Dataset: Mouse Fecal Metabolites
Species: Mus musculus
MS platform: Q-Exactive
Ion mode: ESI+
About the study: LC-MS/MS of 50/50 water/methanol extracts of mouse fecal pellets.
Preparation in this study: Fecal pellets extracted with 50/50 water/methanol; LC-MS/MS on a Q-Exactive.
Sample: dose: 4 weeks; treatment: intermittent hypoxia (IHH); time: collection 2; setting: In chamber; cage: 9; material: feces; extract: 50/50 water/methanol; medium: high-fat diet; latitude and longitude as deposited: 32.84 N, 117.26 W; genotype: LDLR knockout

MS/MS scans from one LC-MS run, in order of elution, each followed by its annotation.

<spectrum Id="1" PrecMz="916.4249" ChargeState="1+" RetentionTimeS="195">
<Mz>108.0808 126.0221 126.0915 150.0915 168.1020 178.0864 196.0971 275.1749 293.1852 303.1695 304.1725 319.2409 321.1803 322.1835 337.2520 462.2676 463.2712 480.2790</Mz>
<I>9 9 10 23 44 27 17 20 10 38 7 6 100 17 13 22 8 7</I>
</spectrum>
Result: No annotation.

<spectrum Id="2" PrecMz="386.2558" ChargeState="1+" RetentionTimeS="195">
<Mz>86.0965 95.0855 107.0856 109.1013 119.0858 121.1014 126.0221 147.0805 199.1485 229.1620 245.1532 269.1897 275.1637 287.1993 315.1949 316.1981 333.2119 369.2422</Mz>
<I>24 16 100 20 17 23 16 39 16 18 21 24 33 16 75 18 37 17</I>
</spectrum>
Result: Ion formula C20H36NO6+; adduct and structure open. Likely class: Prenol lipids. (p = 0.98).
Fragment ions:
315.1949 = C20H27O3+ loss of H9NO3
287.1993 = C19H27O2+ loss of CH9NO4
275.1637 = C17H23O3+
269.1897 = C19H25O+
199.1485 = C15H19+
147.0805 = C10H11O+
121.1014 = C9H13+
119.0858 = C9H11+
109.1013 = C8H13+
107.0856 = C8H11+
95.0855 = C7H11+

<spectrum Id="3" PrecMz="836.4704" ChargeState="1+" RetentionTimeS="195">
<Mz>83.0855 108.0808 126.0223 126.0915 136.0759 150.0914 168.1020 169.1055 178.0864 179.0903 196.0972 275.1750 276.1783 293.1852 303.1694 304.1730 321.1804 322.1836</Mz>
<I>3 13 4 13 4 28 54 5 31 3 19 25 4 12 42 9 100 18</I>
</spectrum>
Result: No confident match or formula.

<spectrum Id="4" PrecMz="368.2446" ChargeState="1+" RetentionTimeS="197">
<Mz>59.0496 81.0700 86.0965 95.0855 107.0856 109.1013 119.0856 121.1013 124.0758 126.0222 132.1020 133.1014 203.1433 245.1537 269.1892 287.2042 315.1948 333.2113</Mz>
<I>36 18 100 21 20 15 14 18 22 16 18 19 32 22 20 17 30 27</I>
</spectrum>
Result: Ion formula C20H34NO5+; adduct and structure open. (p = 0.98).
Fragment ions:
315.1948 = C20H27O3+ loss of 2 H2O + NH3
269.1892 = C19H25O+ loss of CH9NO4
203.1433 = C14H19O+
133.1014 = C10H13+
121.1013 = C9H13+
119.0856 = C9H11+
109.1013 = C8H13+
107.0856 = C8H11+
95.0855 = C7H11+
81.0700 = C6H9+
59.0496 = C3H7O+

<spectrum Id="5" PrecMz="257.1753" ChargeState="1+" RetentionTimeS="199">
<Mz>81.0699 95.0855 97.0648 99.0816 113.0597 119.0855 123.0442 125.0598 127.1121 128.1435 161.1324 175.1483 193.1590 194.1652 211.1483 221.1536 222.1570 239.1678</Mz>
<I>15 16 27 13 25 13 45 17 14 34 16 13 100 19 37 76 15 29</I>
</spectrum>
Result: Likely formula C14H24O4 ([M+H]+, ion C14H25O4+). (p = 0.91).
Fragment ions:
221.1536 = C14H21O2+ loss of 2 H2O
193.1590 = C13H21O+ loss of CH2O2 + H2O
175.1483 = C13H19+ loss of CH6O4
161.1324 = C12H17+ loss of C2H8O4
127.1121 = C8H15O+
125.0598 = C7H9O2+
123.0442 = C7H7O2+
119.0855 = C9H11+
113.0597 = C6H9O2+
99.0816 = C6H11O+
97.0648 = C6H9O+
95.0855 = C7H11+
81.0699 = C6H9+
